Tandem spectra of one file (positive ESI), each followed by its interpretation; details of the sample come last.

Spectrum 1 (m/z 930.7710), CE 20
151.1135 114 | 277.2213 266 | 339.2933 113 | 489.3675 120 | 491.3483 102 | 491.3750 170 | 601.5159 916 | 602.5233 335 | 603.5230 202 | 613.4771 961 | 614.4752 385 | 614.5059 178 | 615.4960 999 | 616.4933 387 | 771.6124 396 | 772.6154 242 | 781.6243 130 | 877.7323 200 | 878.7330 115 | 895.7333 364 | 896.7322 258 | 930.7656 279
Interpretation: The ion is C57H104NO8+. Class: Glycerolipids. (p = 0.98). Eluted at 373 s.
Assigned peaks: 930.7656: C57H104NO8+ (precursor); 896.7322: C56H98NO7+ (CH6O lost); 895.7333: C57H99O7+ (H2O + NH3 lost); 878.7330: C57H98O6+•; 877.7323: C57H97O6+ (2 H2O + NH3 lost); 771.6124: C48H83O7+ (C9H21NO lost); 616.4933: C38H66NO5+; 615.4960: C39H67O5+; 602.5233: C39H70O4+•; 601.5159: C39H69O4+; 491.3750: C30H51O5+; 339.2933: C24H37N+•

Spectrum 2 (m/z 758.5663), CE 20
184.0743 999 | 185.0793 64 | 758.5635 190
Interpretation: Ion C42H81NO8P+, likely [M+H]+ of C42H80NO8P; structure open. Class: Glycerophospholipids. (p = 0.94). Eluted at 253 s.
Assigned peaks: 758.5635: C42H81NO8P+ (precursor); 184.0743: C5H15NO4P+

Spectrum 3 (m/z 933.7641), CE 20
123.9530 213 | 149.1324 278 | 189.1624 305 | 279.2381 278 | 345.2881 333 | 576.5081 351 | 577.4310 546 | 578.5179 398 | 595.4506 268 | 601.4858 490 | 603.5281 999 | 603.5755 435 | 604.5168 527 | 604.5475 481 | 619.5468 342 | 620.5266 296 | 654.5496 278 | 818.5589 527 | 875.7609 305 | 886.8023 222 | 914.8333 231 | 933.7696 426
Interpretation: The ion is C59H101N2O6+. Another ion of the same compound would help confirm this. (p = 0.97). Eluted at 462 s.
Assigned peaks: 933.7696: C59H101N2O6+ (precursor); 875.7609: C57H99N2O4+ (C2H2O2 lost); 620.5266: C38H70NO5+; 619.5468: C43H71O2+; 604.5168: C37H68N2O4+•; 603.5755: C43H73N+•; 595.4506: C37H59N2O4+; 577.4310: C34H59NO6+•; 149.1324: C11H17+

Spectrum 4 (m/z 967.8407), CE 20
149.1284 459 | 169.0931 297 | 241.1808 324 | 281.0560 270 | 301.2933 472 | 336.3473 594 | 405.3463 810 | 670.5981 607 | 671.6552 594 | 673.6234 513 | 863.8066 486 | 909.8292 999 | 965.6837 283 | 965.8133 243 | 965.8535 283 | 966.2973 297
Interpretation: The ion is C61H111N2O6+. Another ion of the same compound would help confirm this. (p = 0.98). Eluted at 544 s.
Assigned peaks: 909.8292: C60H109O5+ (CH2N2O lost); 863.8066: C55H107O6+ (C6H4N2 lost); 673.6234: C43H81N2O3+; 671.6552: C42H87O5+; 670.5981: C40H80NO6+; 405.3463: C25H45N2O2+; 241.1808: C14H25O3+; 149.1284: C6H17N2O2+

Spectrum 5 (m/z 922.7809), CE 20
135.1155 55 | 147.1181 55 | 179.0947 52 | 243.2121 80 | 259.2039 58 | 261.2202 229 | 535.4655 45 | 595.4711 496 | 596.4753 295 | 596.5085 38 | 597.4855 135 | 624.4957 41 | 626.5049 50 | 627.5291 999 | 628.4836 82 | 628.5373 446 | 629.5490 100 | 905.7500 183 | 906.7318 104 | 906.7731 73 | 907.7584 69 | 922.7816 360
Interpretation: Lipid: TG 56:7 (C59H100O6, [M+NH4]+). Eluted at 503 s.
Assigned peaks: 922.7816: C59H104NO6+ (precursor); 629.5490: C41H73O4+; 624.4957: C40H66NO4+; 597.4855: C39H65O4+; 595.4711: C39H63O4+; 261.2202: C18H29O+; 243.2121: C18H27+

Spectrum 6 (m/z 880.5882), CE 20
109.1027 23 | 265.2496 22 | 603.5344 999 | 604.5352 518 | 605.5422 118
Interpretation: Lipid: PI 36:2 (C45H83O13P, [M+NH4]+). Only the total of carbons and double bonds is known. Eluted at 247 s.
Assigned peaks: 603.5344: C39H71O4+

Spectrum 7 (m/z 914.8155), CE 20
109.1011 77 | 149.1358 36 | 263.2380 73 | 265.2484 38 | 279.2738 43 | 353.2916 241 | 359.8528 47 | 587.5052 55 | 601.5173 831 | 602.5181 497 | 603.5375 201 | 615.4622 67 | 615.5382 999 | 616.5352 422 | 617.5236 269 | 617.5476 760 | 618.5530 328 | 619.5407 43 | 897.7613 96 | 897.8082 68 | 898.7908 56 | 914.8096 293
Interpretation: The ion is C58H108NO6+. Class: Glycerolipids. (p = 0.99). Eluted at 546 s.
Assigned peaks: 914.8096: C58H108NO6+ (precursor); 898.7908: C57H104NO6+ (CH4 lost); 617.5476: C40H73O4+; 615.5382: C40H71O4+; 603.5375: C39H71O4+; 602.5181: C38H68NO4+; 601.5173: C39H69O4+; 587.5052: C38H67O4+; 263.2380: C18H31O+; 109.1011: C8H13+

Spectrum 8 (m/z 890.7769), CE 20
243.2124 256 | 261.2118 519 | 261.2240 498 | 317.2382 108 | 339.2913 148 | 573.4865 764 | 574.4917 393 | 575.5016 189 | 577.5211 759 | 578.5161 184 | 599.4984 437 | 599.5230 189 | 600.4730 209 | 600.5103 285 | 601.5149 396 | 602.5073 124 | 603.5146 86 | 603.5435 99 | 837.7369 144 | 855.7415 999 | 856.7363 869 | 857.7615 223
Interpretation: The ion is C55H104NO7+. (p = 0.98). Eluted at 429 s.
Assigned peaks: 856.7363: C54H98NO6+ (CH6O lost); 855.7415: C55H99O6+ (H2O + NH3 lost); 837.7369: C55H97O5+ (2 H2O + NH3 lost); 600.5103: C39H68O4+•; 599.5230: C36H71O6+; 578.5161: C36H68NO4+; 577.5211: C37H69O4+; 575.5016: C37H67O4+; 573.4865: C37H65O4+

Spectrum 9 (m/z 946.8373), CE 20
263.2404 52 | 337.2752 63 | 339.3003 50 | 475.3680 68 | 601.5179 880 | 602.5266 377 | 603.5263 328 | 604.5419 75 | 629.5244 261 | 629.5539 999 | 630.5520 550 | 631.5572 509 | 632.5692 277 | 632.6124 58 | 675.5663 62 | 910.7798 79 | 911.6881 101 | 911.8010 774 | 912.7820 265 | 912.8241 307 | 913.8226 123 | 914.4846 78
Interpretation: The ion is C59H112NO7+. Class: Glycerolipids. (p = 0.92). Eluted at 462 s.
Assigned peaks: 911.8010: C59H107O6+ (H2O + NH3 lost); 631.5572: C40H73NO4+•; 629.5539: C41H73O4+; 602.5266: C39H70O4+•; 601.5179: C39H69O4+; 337.2752: C21H37O3+

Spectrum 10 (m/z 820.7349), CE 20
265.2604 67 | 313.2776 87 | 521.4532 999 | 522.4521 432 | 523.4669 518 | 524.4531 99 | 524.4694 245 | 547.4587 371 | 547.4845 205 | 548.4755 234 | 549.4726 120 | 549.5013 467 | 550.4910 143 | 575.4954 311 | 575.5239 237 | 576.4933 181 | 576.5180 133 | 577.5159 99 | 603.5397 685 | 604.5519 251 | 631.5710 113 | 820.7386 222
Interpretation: The ion is C51H98NO6+. Class: Glycerolipids. (p = 0.94). Eluted at 499 s.
Assigned peaks: 820.7386: C51H98NO6+ (precursor); 604.5519: C35H74NO6+; 577.5159: C37H69O4+; 576.5180: C33H70NO6+; 575.5239: C34H71O6+; 549.4726: C34H63NO4+•; 547.4587: C34H61NO4+•; 522.4521: C32H60NO4+; 521.4532: C33H61O4+

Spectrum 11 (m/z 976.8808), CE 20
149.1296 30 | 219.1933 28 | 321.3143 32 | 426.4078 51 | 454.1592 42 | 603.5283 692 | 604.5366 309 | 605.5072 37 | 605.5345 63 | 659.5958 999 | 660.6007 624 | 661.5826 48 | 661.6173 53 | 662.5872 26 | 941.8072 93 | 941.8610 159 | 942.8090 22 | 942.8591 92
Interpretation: C61H114O7, [M+NH4]+: TG 58:2;O or an isomer (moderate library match). Sum composition; the individual chains are not resolved. Belongs to triacylglycerol. Eluted at 497 s.
Assigned peaks: 659.5958: C43H79O4+; 605.5345: C35H73O7+

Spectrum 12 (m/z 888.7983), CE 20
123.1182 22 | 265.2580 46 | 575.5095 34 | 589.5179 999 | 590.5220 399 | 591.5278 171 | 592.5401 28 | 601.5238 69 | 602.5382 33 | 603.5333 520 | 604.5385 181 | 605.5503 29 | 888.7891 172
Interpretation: [M+NH4]+ of TG 53:3, C56H102O6 (rule-based lipid annotation). Eluted at 542 s.
Assigned peaks: 603.5333: C39H71O4+; 589.5179: C38H69O4+

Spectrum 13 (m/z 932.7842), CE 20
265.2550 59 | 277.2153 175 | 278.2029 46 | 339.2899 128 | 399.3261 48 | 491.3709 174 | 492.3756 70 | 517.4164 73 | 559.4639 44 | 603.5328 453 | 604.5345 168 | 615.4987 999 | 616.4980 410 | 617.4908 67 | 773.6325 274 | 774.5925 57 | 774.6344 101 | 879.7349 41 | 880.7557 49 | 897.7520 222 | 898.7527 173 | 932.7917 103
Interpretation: Level 3: C57H102O8 | [M+NH4]+ | TG 54:4;O2 or isomer. Eluted at 392 s.
Assigned peaks: 932.7917: C57H106NO8+ (precursor); 898.7527: C56H100NO7+ (CH6O lost); 615.4987: C39H67O5+; 603.5328: C39H71O4+; 491.3709: C30H51O5+; 277.2153: C18H29O2+

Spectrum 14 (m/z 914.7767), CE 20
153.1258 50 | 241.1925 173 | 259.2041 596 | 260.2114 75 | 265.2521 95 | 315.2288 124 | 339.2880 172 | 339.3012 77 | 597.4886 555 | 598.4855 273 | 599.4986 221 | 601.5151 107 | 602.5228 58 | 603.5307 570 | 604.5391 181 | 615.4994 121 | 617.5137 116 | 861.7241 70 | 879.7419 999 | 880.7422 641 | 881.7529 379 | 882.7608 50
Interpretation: The ion is C57H104NO7+. Class: Glycerolipids. (p = 0.99). Eluted at 422 s.
Assigned peaks: 880.7422: C56H98NO6+ (CH6O lost); 879.7419: C57H99O6+ (H2O + NH3 lost); 617.5137: C39H69O5+; 615.4994: C39H67O5+; 604.5391: C39H72O4+•; 598.4855: C38H64NO4+; 597.4886: C39H65O4+; 339.2880: C21H39O3+; 265.2521: C18H33O+; 259.2041: C18H27O+

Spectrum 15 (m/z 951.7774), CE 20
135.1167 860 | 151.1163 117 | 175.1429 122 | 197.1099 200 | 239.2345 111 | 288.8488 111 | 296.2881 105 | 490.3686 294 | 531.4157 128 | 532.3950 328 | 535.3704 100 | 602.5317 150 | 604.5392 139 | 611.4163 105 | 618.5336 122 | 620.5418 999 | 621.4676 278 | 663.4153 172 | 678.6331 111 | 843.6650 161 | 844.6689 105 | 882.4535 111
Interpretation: The ion is C59H103N2O7+. Another ion of the same compound would help confirm this. (p = 0.90). Eluted at 414 s.
Assigned peaks: 678.6331: C47H82O2+•; 620.5418: C42H70NO2+; 611.4163: C37H57NO6+•; 531.4157: C32H55N2O4+; 490.3686: C33H48NO2+; 135.1167: C10H15+

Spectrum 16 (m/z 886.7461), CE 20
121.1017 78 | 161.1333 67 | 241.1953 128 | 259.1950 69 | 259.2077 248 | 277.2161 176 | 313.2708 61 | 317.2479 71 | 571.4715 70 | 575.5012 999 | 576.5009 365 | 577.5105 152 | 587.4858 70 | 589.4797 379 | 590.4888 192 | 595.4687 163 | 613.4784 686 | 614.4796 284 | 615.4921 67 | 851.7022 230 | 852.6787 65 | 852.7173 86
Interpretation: The ion is C55H100NO7+. (p = 0.99). Eluted at 428 s.
Assigned peaks: 590.4888: C37H66O5+•; 589.4797: C37H65O5+; 587.4858: C34H67O7+; 576.5009: C36H66NO4+; 575.5012: C37H67O4+; 571.4715: C37H63O4+; 317.2479: C21H33O2+; 277.2161: C18H29O2+; 241.1953: C18H25+; 161.1333: C12H17+; 121.1017: C9H13+

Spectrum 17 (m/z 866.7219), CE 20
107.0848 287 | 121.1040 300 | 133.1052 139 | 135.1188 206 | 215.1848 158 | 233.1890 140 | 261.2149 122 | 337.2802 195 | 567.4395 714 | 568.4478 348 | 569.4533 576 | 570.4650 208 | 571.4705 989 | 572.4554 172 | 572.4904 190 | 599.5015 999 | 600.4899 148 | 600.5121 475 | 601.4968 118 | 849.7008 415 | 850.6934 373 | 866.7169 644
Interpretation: The ion is best explained as C55H96NO6+. Eluted at 456 s.
Assigned peaks: 866.7169: C55H96NO6+ (precursor); 850.6934: C54H92NO6+ (CH4 lost); 849.7008: C55H93O6+ (NH3 lost); 600.5121: C39H68O4+•; 599.5015: C39H67O4+; 572.4904: C33H66NO6+; 571.4705: C37H63O4+; 570.4650: C37H62O4+•; 569.4533: C37H61O4+; 568.4478: C37H60O4+•; 567.4395: C37H59O4+; 233.1890: C16H25O+; 107.0848: C8H11+

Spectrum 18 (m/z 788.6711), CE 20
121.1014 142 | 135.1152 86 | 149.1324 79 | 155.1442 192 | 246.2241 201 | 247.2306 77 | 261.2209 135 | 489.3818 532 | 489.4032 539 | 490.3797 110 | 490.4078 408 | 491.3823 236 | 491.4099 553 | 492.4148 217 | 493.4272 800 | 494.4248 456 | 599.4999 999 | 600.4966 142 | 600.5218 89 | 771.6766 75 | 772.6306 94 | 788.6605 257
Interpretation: The ion is C49H90NO6+. Class: Glycerolipids. (p = 0.91). Eluted at 436 s.
Assigned peaks: 600.5218: C35H70NO6+ (C14H20 lost); 600.4966: C38H66NO4+ (C11H24O2 lost); 599.4999: C39H67O4+ (C10H23NO2 lost); 493.4272: C31H57O4+; 491.4099: C31H55O4+; 490.4078: C27H56NO6+; 489.3818: C30H51NO4+•; 261.2209: C18H29O+; 149.1324: C11H17+; 121.1014: C9H13+

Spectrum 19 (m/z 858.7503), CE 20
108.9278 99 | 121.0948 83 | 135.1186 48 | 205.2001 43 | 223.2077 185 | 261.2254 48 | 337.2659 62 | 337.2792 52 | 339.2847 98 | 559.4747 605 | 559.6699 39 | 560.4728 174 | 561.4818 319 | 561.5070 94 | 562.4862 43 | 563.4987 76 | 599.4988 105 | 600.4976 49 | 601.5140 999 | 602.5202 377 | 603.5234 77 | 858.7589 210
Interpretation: [M+NH4]+ of TG 51:4, C54H96O6 (rule-based lipid annotation). Only the total of carbons and double bonds is known. Eluted at 500 s.
Assigned peaks: 858.7589: C54H100NO6+ (precursor); 600.4976: C38H66NO4+; 561.5070: C33H69O6+; 559.4747: C36H63O4+

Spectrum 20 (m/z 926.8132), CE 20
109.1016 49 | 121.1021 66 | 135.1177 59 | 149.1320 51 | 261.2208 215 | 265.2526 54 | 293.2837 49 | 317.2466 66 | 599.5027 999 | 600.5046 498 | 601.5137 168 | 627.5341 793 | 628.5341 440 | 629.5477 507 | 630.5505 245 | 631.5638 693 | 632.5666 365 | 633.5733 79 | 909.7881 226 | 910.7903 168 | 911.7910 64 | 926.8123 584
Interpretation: [M+NH4]+ of TG 56:5, C59H104O6 (rule-based lipid annotation). Eluted at 541 s.
Assigned peaks: 926.8123: C59H108NO6+ (precursor); 910.7903: C58H104NO6+ (CH4 lost); 909.7881: C59H105O6+ (NH3 lost); 631.5638: C41H75O4+; 629.5477: C41H73O4+; 627.5341: C41H71O4+; 599.5027: C39H67O4+; 317.2466: C21H33O2+; 293.2837: C20H37O+; 265.2526: C18H33O+; 261.2208: C18H29O+; 149.1320: C11H17+; 135.1177: C10H15+; 121.1021: C9H13+; 109.1016: C8H13+

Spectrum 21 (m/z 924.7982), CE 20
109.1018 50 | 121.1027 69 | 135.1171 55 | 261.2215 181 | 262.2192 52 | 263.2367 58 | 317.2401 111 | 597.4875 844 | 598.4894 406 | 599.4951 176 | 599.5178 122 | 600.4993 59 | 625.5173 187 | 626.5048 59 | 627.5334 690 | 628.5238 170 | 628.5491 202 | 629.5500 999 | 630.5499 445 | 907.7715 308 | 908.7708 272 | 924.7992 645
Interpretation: The ion is C59H106NO6+. Class: Glycerolipids. (p = 1.00). Eluted at 521 s.
Assigned peaks: 924.7992: C59H106NO6+ (precursor); 908.7708: C58H102NO6+ (CH4 lost); 907.7715: C59H103O6+ (NH3 lost); 629.5500: C41H73O4+; 628.5491: C37H74NO6+; 627.5334: C41H71O4+; 625.5173: C41H69O4+; 597.4875: C39H65O4+; 263.2367: C18H31O+; 261.2215: C18H29O+; 135.1171: C10H15+; 109.1018: C8H13+

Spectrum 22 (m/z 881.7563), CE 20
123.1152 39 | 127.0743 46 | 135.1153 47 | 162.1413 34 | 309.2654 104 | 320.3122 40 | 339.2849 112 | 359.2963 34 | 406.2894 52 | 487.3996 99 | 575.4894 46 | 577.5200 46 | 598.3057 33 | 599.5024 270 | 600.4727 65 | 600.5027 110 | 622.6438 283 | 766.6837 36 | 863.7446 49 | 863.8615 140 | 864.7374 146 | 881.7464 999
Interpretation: No annotation. Eluted at 434 s.

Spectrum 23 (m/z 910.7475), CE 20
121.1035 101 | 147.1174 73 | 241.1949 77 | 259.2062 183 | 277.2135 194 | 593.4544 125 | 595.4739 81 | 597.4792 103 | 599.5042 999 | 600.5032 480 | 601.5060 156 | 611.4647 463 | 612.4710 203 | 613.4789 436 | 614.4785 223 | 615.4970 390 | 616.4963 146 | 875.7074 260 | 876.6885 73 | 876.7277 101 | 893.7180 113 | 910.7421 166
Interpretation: The ion is C57H100NO7+. Class: Glycerolipids. (p = 1.00). Eluted at 414 s.
Assigned peaks: 910.7421: C57H100NO7+ (precursor); 893.7180: C57H97O7+ (NH3 lost); 875.7074: C57H95O6+ (H2O + NH3 lost); 616.4963: C38H66NO5+; 615.4970: C39H67O5+; 614.4785: C38H64NO5+; 613.4789: C39H65O5+; 611.4647: C39H63O5+; 599.5042: C39H67O4+; 595.4739: C39H63O4+; 593.4544: C39H61O4+; 259.2062: C18H27O+; 241.1949: C18H25+; 147.1174: C11H15+

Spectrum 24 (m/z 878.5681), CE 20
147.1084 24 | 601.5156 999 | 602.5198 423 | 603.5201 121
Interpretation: Level 3: PI 36:3 | C45H81O13P | [M+NH4]+. Only the total of carbons and double bonds is known. Eluted at 234 s.
Assigned peaks: 601.5156: C39H69O4+

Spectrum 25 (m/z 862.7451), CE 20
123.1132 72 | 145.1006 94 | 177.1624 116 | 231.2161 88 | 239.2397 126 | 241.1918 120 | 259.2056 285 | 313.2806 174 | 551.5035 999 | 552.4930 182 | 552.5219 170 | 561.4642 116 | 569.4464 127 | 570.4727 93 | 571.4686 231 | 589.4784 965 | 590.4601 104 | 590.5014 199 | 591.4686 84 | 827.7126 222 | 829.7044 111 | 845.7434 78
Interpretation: Lipid TG 50:3;O (C53H96O7, [M+NH4]+), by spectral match. Eluted at 442 s.
Assigned peaks: 827.7126: C53H95O6+ (H2O + NH3 lost); 590.5014: C33H68NO7+; 570.4727: C33H64NO6+; 551.5035: C35H67O4+; 259.2056: C18H27O+; 145.1006: C11H13+

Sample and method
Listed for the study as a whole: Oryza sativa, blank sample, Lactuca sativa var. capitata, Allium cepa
Instrument: Waters Xevo G2 Q-Tof
This injection: cultivar: Kizakino natane; organism: Brassica napus; tissue: seed
Data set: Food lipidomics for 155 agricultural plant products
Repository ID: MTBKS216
